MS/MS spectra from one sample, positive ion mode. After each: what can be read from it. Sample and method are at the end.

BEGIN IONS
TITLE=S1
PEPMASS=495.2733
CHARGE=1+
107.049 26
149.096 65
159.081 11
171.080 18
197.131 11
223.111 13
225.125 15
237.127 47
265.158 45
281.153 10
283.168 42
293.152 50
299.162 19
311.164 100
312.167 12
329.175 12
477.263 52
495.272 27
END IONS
Composition C30H39O6+; not identified further. Likely class: Prenol lipids. Confidence 0.96. RT = 10.7 min.
Assigned peaks: 107.049 = C7H7O+ | 149.096 = C10H13O+ | 159.081 = C11H11O+ | 171.080 = C12H11O+ | 197.131 = C15H17+ | 223.111 = C16H15O+ | 225.125 = C16H17O+ | 237.127 = C17H17O+ | 265.158 = C19H21O+ | 281.153 = C19H21O2+ | 283.168 = C19H23O2+ | 293.152 = C20H21O2+ | 299.162 = C19H23O3+ | 311.164 = C20H23O3+ | 329.175 = C20H25O4+ | 477.263 = C30H37O5+ (H2O lost) | 495.272 = C30H39O6+ precursor

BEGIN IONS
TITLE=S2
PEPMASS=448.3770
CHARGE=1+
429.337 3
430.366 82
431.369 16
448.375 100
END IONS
Composition C28H50NO3+; not identified further. Confidence 0.94. RT = 11.9 min.
Assigned peaks: 430.366 = C28H48NO2+ (H2O lost) | 448.375 = C28H50NO3+ precursor

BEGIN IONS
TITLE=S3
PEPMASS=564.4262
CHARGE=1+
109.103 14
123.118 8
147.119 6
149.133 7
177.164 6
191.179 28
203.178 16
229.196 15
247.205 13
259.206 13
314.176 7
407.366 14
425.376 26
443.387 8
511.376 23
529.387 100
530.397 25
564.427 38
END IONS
C33H58NO6+; most likely C33H54O6 as [M+NH4]+. No structure assigned. Confidence 0.97. RT = 11.4 min.
Assigned peaks: 109.103 = C8H13+ | 123.118 = C9H15+ | 149.133 = C11H17+ | 177.164 = C13H21+ | 191.179 = C14H23+ | 203.178 = C15H23+ | 229.196 = C17H25+ | 247.205 = C17H27O+ | 259.206 = C18H27O+ | 407.366 = C30H47+ | 425.376 = C30H49O+ | 443.387 = C30H51O2+ | 511.376 = C33H51O4+ (2 H2O + NH3 lost) | 529.387 = C33H53O5+ (H2O + NH3 lost) | 564.427 = C33H58NO6+ precursor

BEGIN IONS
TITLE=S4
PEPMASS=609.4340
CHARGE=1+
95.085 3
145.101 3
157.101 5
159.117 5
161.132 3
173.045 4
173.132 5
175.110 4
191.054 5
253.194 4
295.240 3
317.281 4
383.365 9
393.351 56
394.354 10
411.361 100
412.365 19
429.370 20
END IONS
C35H61O8+; most likely C35H60O8 as [M+H]+. No structure assigned. Likely class: Steroids and steroid derivatives. Confidence 0.93. RT = 11.0 min.
Assigned peaks: 157.101 = C12H13+ | 159.117 = C12H15+ | 173.045 = C7H9O5+ | 173.132 = C13H17+ | 191.054 = C7H11O6+ | 317.281 = C22H37O+ | 383.365 = C28H47+ | 411.361 = C29H47O+ | 429.370 = C29H49O2+

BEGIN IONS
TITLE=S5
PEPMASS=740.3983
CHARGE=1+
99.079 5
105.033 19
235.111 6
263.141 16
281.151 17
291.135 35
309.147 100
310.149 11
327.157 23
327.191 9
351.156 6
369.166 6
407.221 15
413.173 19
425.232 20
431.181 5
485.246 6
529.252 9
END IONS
C41H58NO11+; most likely C41H54O11 as [M+NH4]+. No structure assigned. Likely class: Prenol lipids. Confidence 0.97. RT = 11.2 min.
Assigned peaks: 99.079 = C6H11O+ | 105.033 = C7H5O+ | 235.111 = C17H15O+ | 263.141 = C19H19O+ | 281.151 = C19H21O2+ | 291.135 = C20H19O2+ | 309.147 = C20H21O3+ | 327.157 = C20H23O4+ | 327.191 = C21H27O3+ | 351.156 = C22H23O4+ | 407.221 = C26H31O4+ | 431.181 = C27H27O5+

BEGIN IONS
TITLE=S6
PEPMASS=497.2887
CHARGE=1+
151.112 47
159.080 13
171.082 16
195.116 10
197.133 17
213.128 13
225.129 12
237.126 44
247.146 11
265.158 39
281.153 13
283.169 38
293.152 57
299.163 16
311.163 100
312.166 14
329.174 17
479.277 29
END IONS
Composition C30H41O6+; not identified further. Likely class: Prenol lipids. Confidence 0.96. RT = 10.6 min.
Assigned peaks: 151.112 = C10H15O+ | 159.080 = C11H11O+ | 195.116 = C15H15+ | 197.133 = C15H17+ | 213.128 = C15H17O+ | 225.129 = C16H17O+ | 237.126 = C17H17O+ | 247.146 = C19H19+ | 265.158 = C19H21O+ | 281.153 = C19H21O2+ | 283.169 = C19H23O2+ | 293.152 = C20H21O2+ | 299.163 = C19H23O3+ | 311.163 = C20H23O3+ | 329.174 = C20H25O4+ | 479.277 = C30H39O5+ (H2O lost)

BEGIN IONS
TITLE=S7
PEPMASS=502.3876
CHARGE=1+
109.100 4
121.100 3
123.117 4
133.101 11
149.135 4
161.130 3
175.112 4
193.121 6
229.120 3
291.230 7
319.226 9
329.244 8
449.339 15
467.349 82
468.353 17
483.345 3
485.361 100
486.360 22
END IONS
Composition C31H52NO4+; not identified further. Confidence 1.00. RT = 11.4 min.
Assigned peaks: 193.121 = C12H17O2+ | 291.230 = C19H31O2+ | 319.226 = C20H31O3+ | 329.244 = C22H33O2+ | 449.339 = C31H45O2+ (2 H2O + NH3 lost) | 467.349 = C31H47O3+ (H2O + NH3 lost) | 485.361 = C31H49O4+ (NH3 lost) | 486.360 = C30H48NO4+ (CH4 lost)

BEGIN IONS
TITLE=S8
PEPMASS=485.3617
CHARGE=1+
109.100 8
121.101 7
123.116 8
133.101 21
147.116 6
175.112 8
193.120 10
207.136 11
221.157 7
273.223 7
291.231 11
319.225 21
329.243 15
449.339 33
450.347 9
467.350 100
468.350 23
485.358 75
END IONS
Composition C31H49O4+; not identified further. Confidence 1.00. RT = 11.3 min.
Assigned peaks: 109.100 = C8H13+ | 123.116 = C9H15+ | 147.116 = C11H15+ | 175.112 = C12H15O+ | 193.120 = C12H17O2+ | 207.136 = C13H19O2+ | 273.223 = C19H29O+ | 291.231 = C19H31O2+ | 319.225 = C20H31O3+ | 329.243 = C22H33O2+ | 449.339 = C31H45O2+ (2 H2O lost) | 467.350 = C31H47O3+ (H2O lost) | 485.358 = C31H49O4+ precursor

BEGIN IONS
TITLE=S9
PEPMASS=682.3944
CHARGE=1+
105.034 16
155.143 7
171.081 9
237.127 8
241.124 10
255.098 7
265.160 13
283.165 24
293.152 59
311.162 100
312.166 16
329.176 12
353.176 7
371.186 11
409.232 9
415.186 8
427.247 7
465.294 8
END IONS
Composition C39H56NO9+; not identified further. Likely class: Prenol lipids. Confidence 0.99. RT = 12.0 min.
Assigned peaks: 105.034 = C7H5O+ | 155.143 = C10H19O+ | 171.081 = C12H11O+ | 237.127 = C17H17O+ | 241.124 = C16H17O2+ | 255.098 = C16H15O3+ | 265.160 = C19H21O+ | 293.152 = C20H21O2+ | 311.162 = C20H23O3+ | 371.186 = C22H27O5+ | 409.232 = C26H33O4+ | 427.247 = C26H35O5+ | 465.294 = C30H41O4+

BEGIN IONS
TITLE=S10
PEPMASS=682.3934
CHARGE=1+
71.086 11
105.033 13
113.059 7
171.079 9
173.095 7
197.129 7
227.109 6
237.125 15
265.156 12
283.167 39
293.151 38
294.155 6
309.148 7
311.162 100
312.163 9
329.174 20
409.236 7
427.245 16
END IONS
C39H56NO9+; most likely C39H52O9 as [M+NH4]+. No structure assigned. Likely class: Prenol lipids. Confidence 0.95. RT = 11.3 min.
Assigned peaks: 71.086 = C5H11+ | 105.033 = C7H5O+ | 113.059 = C6H9O2+ | 171.079 = C12H11O+ | 173.095 = C12H13O+ | 237.125 = C17H17O+ | 265.156 = C19H21O+ | 283.167 = C19H23O2+ | 293.151 = C20H21O2+ | 309.148 = C20H21O3+ | 311.162 = C20H23O3+ | 329.174 = C20H25O4+ | 409.236 = C26H33O4+ | 427.245 = C26H35O5+

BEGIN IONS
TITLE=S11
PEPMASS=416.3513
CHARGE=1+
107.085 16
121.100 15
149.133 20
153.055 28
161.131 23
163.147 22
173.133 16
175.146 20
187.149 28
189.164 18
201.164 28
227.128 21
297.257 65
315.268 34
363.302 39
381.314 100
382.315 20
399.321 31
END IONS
C27H46NO2+; most likely C27H42O2 as [M+NH4]+. No structure assigned. Confidence 0.94. RT = 10.8 min.
Assigned peaks: 107.085 = C8H11+ | 149.133 = C11H17+ | 161.131 = C12H17+ | 163.147 = C12H19+ | 173.133 = C13H17+ | 175.146 = C13H19+ | 187.149 = C14H19+ | 189.164 = C14H21+ | 201.164 = C15H21+ | 297.257 = C22H33+ | 315.268 = C22H35O+ | 363.302 = C27H39+ (2 H2O + NH3 lost) | 381.314 = C27H41O+ (H2O + NH3 lost) | 399.321 = C27H43O2+ (NH3 lost)

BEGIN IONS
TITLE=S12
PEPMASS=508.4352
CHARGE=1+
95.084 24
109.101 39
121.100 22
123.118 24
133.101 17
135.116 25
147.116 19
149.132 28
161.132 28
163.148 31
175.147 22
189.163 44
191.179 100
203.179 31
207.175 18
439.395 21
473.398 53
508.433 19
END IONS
C31H58NO4+; most likely C31H54O4 as [M+NH4]+. No structure assigned. Confidence 0.98. RT = 11.1 min.
Candidates for C31H54O4 [M+NH4]+, with the chance of each: CC(C)(C=CCCC(C)(O)C1CCC2(C)C1CCC1C3(C)CCC(O)C(C)(C)C3CCC12C)OO: 0.10 | other: 0.90
Assigned peaks: 95.084 = C7H11+ | 109.101 = C8H13+ | 123.118 = C9H15+ | 135.116 = C10H15+ | 147.116 = C11H15+ | 149.132 = C11H17+ | 161.132 = C12H17+ | 163.148 = C12H19+ | 175.147 = C13H19+ | 189.163 = C14H21+ | 191.179 = C14H23+ | 203.179 = C15H23+ | 207.175 = C14H23O+ | 473.398 = C31H53O3+ (H2O + NH3 lost) | 508.433 = C31H58NO4+ precursor

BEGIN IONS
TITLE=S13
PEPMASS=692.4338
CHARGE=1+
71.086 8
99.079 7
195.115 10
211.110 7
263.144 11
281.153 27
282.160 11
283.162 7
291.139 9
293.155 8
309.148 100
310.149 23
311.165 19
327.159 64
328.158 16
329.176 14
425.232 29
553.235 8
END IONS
C38H62NO10+; most likely C38H58O10 as [M+NH4]+. No structure assigned. Likely class: Prenol lipids. Confidence 0.93. RT = 10.4 min.
Assigned peaks: 71.086 = C5H11+ | 99.079 = C6H11O+ | 195.115 = C15H15+ | 211.110 = C15H15O+ | 263.144 = C19H19O+ | 281.153 = C19H21O2+ | 291.139 = C20H19O2+ | 309.148 = C20H21O3+ | 311.165 = C20H23O3+ | 327.159 = C20H23O4+ | 328.158 = C12H26NO9+

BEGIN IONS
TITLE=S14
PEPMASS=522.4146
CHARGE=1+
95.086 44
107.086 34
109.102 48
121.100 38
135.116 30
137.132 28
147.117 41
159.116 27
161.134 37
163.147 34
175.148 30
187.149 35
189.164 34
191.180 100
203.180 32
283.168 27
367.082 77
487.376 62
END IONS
C31H56NO5+; most likely C31H52O5 as [M+NH4]+. No structure assigned. Confidence 0.97. RT = 10.3 min.
Assigned peaks: 95.086 = C7H11+ | 107.086 = C8H11+ | 109.102 = C8H13+ | 135.116 = C10H15+ | 137.132 = C10H17+ | 147.117 = C11H15+ | 159.116 = C12H15+ | 161.134 = C12H17+ | 163.147 = C12H19+ | 175.148 = C13H19+ | 187.149 = C14H19+ | 189.164 = C14H21+ | 191.180 = C14H23+ | 203.180 = C15H23+ | 283.168 = C19H23O2+ | 487.376 = C31H51O4+ (H2O + NH3 lost)

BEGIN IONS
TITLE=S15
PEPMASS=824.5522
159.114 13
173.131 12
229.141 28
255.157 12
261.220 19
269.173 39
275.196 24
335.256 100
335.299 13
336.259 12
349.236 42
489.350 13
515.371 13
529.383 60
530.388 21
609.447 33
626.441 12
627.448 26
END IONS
No confident match or formula. RT = 11.4 min

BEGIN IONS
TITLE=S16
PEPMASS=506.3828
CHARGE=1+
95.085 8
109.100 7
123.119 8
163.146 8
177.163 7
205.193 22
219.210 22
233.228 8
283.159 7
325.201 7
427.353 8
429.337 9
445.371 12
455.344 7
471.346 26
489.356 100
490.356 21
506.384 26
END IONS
Composition C30H52NO5+; not identified further. Confidence 1.00. RT = 10.7 min.
Assigned peaks: 95.085 = C7H11+ | 109.100 = C8H13+ | 163.146 = C12H19+ | 177.163 = C13H21+ | 205.193 = C15H25+ | 219.210 = C16H27+ | 233.228 = C17H29+ | 325.201 = C18H29O5+ | 427.353 = C29H47O2+ (CH5NO3 lost) | 429.337 = C28H45O3+ (C2H7NO2 lost) | 445.371 = C29H49O3+ (CH3NO2 lost) | 471.346 = C30H47O4+ (H2O + NH3 lost) | 489.356 = C30H49O5+ (NH3 lost) | 490.356 = C29H48NO5+ (CH4 lost) | 506.384 = C30H52NO5+ precursor

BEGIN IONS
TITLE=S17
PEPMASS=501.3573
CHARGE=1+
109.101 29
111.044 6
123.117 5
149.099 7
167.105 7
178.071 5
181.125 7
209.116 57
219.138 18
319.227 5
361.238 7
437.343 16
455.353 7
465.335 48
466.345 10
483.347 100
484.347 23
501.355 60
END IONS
Composition C31H49O5+; not identified further. Confidence 1.00. RT = 10.8 min.
Assigned peaks: 109.101 = C8H13+ | 111.044 = C6H7O2+ | 123.117 = C9H15+ | 167.105 = C10H15O2+ | 209.116 = C12H17O3+ | 219.138 = C14H19O2+ | 319.227 = C20H31O3+ | 361.238 = C22H33O4+ | 437.343 = C30H45O2+ (CH2O2 + H2O lost) | 455.353 = C30H47O3+ (CH2O2 lost) | 465.335 = C31H45O3+ (2 H2O lost) | 483.347 = C31H47O4+ (H2O lost) | 501.355 = C31H49O5+ precursor

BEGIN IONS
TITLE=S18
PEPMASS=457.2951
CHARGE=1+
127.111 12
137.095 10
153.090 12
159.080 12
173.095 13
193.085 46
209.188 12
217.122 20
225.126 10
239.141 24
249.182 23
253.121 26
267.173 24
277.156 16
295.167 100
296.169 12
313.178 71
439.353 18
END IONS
Composition C28H41O5+; not identified further. Confidence 0.95. RT = 11.8 min.
Assigned peaks: 127.111 = C8H15O+ | 137.095 = C9H13O+ | 153.090 = C9H13O2+ | 159.080 = C11H11O+ | 173.095 = C12H13O+ | 193.085 = C11H13O3+ | 209.188 = C14H25O+ | 217.122 = C14H17O2+ | 225.126 = C16H17O+ | 239.141 = C17H19O+ | 249.182 = C16H25O2+ | 253.121 = C17H17O2+ | 267.173 = C19H23O+ | 295.167 = C20H23O2+ | 313.178 = C20H25O3+

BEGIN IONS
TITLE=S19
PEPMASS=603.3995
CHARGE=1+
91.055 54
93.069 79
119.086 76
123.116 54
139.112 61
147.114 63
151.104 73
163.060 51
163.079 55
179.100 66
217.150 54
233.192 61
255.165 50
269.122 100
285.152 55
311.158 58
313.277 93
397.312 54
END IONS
Composition C34H55N2O7+; not identified further. Another ion of the same compound would help confirm this. Confidence 0.97. RT = 10.6 min.
Assigned peaks: 91.055 = C7H7+ | 93.069 = C7H9+ | 119.086 = C9H11+ | 123.116 = C9H15+ | 139.112 = C9H15O+ | 163.060 = C6H11O5+ | 179.100 = C6H15N2O4+ | 233.192 = C16H25O+ | 311.158 = C15H23N2O5+ | 397.312 = C27H41O2+

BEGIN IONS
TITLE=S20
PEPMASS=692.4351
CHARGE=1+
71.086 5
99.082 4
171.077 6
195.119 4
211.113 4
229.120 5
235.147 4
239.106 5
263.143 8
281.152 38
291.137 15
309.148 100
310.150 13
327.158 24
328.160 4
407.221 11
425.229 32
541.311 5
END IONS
Composition C38H62NO10+; not identified further. Confidence 0.98. RT = 10.9 min.
Assigned peaks: 71.086 = C5H11+ | 211.113 = C15H15O+ | 229.120 = C15H17O2+ | 235.147 = C18H19+ | 239.106 = C16H15O2+ | 263.143 = C19H19O+ | 281.152 = C19H21O2+ | 291.137 = C20H19O2+ | 309.148 = C20H21O3+ | 327.158 = C20H23O4+

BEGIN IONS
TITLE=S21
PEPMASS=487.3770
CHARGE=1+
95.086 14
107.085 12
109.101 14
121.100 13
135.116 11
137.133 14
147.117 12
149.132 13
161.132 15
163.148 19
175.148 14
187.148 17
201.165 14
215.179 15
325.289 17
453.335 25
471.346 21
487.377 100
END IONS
Composition C31H51O4+; not identified further. Confidence 1.00. RT = 10.3 min.
Assigned peaks: 95.086 = C7H11+ | 107.085 = C8H11+ | 109.101 = C8H13+ | 135.116 = C10H15+ | 137.133 = C10H17+ | 147.117 = C11H15+ | 149.132 = C11H17+ | 161.132 = C12H17+ | 163.148 = C12H19+ | 175.148 = C13H19+ | 187.148 = C14H19+ | 201.165 = C15H21+ | 215.179 = C16H23+ | 325.289 = C24H37+ | 453.335 = C30H45O3+ (CH6O lost) | 471.346 = C30H47O4+ (CH4 lost) | 487.377 = C31H51O4+ precursor

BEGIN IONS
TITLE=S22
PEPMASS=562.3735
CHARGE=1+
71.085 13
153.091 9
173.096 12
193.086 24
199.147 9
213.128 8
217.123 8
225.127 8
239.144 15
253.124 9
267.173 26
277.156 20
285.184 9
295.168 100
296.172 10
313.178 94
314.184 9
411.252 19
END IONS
C32H52NO7+; most likely C32H48O7 as [M+NH4]+. No structure assigned. Likely class: Prenol lipids. Confidence 0.95. RT = 10.7 min.
Assigned peaks: 71.085 = C5H11+ | 153.091 = C9H13O2+ | 173.096 = C12H13O+ | 193.086 = C11H13O3+ | 199.147 = C15H19+ | 213.128 = C15H17O+ | 217.123 = C14H17O2+ | 225.127 = C16H17O+ | 239.144 = C17H19O+ | 253.124 = C17H17O2+ | 267.173 = C19H23O+ | 277.156 = C20H21O+ | 285.184 = C19H25O2+ | 295.168 = C20H23O2+ | 313.178 = C20H25O3+

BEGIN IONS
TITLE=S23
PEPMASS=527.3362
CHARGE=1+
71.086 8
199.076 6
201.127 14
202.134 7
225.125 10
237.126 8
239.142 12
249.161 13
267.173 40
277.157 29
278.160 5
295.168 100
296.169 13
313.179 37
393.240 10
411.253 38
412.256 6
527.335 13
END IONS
Composition C32H47O6+; not identified further. Likely class: Prenol lipids. Confidence 0.95. RT = 10.7 min.
Assigned peaks: 71.086 = C5H11+ | 199.076 = C13H11O2+ | 201.127 = C14H17O+ | 225.125 = C16H17O+ | 237.126 = C17H17O+ | 239.142 = C17H19O+ | 249.161 = C19H21+ | 267.173 = C19H23O+ | 277.157 = C20H21O+ | 295.168 = C20H23O2+ | 313.179 = C20H25O3+ | 393.240 = C26H33O3+ | 411.253 = C26H35O4+ | 527.335 = C32H47O6+ precursor

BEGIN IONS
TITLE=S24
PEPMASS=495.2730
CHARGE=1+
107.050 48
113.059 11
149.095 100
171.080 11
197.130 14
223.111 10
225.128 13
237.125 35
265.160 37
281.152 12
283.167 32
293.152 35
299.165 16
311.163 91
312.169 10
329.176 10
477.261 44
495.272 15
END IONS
Composition C30H39O6+; not identified further. Confidence 0.96. RT = 11.0 min.
Assigned peaks: 107.050 = C7H7O+ | 113.059 = C6H9O2+ | 149.095 = C10H13O+ | 171.080 = C12H11O+ | 197.130 = C15H17+ | 223.111 = C16H15O+ | 225.128 = C16H17O+ | 237.125 = C17H17O+ | 265.160 = C19H21O+ | 281.152 = C19H21O2+ | 283.167 = C19H23O2+ | 293.152 = C20H21O2+ | 299.165 = C19H23O3+ | 311.163 = C20H23O3+ | 329.176 = C20H25O4+ | 477.261 = C30H37O5+ (H2O lost) | 495.272 = C30H39O6+ precursor

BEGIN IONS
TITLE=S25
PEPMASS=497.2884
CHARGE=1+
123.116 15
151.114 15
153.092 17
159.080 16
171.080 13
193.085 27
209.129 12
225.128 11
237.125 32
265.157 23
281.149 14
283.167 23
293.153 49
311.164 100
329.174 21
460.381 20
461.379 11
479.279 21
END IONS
Composition C30H41O6+; not identified further. Likely class: Prenol lipids. Confidence 0.96. RT = 11.1 min.
Assigned peaks: 123.116 = C9H15+ | 153.092 = C9H13O2+ | 159.080 = C11H11O+ | 171.080 = C12H11O+ | 193.085 = C11H13O3+ | 225.128 = C16H17O+ | 237.125 = C17H17O+ | 265.157 = C19H21O+ | 283.167 = C19H23O2+ | 293.153 = C20H21O2+ | 311.164 = C20H23O3+ | 329.174 = C20H25O4+ | 479.279 = C30H39O5+ (H2O lost)

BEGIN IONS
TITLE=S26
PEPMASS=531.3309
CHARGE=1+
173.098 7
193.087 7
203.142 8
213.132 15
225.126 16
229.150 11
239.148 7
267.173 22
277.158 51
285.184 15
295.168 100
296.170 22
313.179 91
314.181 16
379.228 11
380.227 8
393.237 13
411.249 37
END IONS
Composition C31H47O7+; not identified further. Likely class: Prenol lipids. Confidence 0.97. RT = 10.0 min.
Assigned peaks: 173.098 = C12H13O+ | 193.087 = C11H13O3+ | 203.142 = C14H19O+ | 225.126 = C16H17O+ | 239.148 = C10H23O6+ | 267.173 = C19H23O+ | 277.158 = C20H21O+ | 285.184 = C19H25O2+ | 295.168 = C20H23O2+ | 313.179 = C20H25O3+ | 411.249 = C26H35O4+

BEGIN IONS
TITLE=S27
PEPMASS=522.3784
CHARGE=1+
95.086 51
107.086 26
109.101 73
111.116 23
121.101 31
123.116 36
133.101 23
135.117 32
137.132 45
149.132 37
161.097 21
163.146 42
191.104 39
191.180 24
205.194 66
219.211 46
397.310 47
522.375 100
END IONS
C30H52NO6+; most likely C30H48O6 as [M+NH4]+. No structure assigned. Confidence 0.93. RT = 11.8 min.
Assigned peaks: 95.086 = C7H11+ | 107.086 = C8H11+ | 109.101 = C8H13+ | 111.116 = C8H15+ | 123.116 = C9H15+ | 135.117 = C10H15+ | 137.132 = C10H17+ | 149.132 = C11H17+ | 161.097 = C11H13O+ | 163.146 = C12H19+ | 191.104 = C12H15O2+ | 191.180 = C14H23+ | 205.194 = C15H25+ | 219.211 = C16H27+ | 397.310 = C27H41O2+ | 522.375 = C30H52NO6+ precursor

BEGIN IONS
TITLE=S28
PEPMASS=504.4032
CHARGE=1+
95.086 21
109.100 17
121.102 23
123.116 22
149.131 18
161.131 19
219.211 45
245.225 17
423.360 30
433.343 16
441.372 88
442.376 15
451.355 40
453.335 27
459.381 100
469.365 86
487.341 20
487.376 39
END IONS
Composition C31H54NO4+; not identified further. Confidence 0.98. RT = 11.1 min.
Assigned peaks: 95.086 = C7H11+ | 109.100 = C8H13+ | 123.116 = C9H15+ | 149.131 = C11H17+ | 161.131 = C12H17+ | 219.211 = C16H27+ | 245.225 = C18H29+ | 423.360 = C30H47O+ (CH7NO3 lost) | 433.343 = C31H45O+ (H9NO3 lost) | 441.372 = C30H49O2+ (CH5NO2 lost) | 451.355 = C31H47O2+ (2 H2O + NH3 lost) | 459.381 = C30H51O3+ (CH3NO lost) | 469.365 = C31H49O3+ (H2O + NH3 lost) | 487.376 = C31H51O4+ (NH3 lost)

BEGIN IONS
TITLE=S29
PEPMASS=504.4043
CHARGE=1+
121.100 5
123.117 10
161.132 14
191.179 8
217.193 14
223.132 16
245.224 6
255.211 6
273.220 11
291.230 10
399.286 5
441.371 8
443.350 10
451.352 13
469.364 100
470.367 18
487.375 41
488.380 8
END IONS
C31H54NO4+; most likely C31H50O4 as [M+NH4]+. No structure assigned. Confidence 0.91. RT = 11.9 min.
Assigned peaks: 123.117 = C9H15+ | 161.132 = C12H17+ | 191.179 = C14H23+ | 217.193 = C16H25+ | 223.132 = C13H19O3+ | 245.224 = C18H29+ | 255.211 = C19H27+ | 273.220 = C19H29O+ | 291.230 = C19H31O2+ | 441.371 = C30H49O2+ (CH5NO2 lost) | 443.350 = C29H47O3+ (C2H7NO lost) | 451.352 = C31H47O2+ (2 H2O + NH3 lost) | 469.364 = C31H49O3+ (H2O + NH3 lost) | 487.375 = C31H51O4+ (NH3 lost)

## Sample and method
Sample origin: Euphorbia cyparissias
Acquired on: Maxis II q-TOF
Preparation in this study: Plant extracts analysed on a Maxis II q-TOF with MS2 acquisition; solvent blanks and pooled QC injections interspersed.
Title: Various plant parts
Keywords: Euphorbia, LC-MS
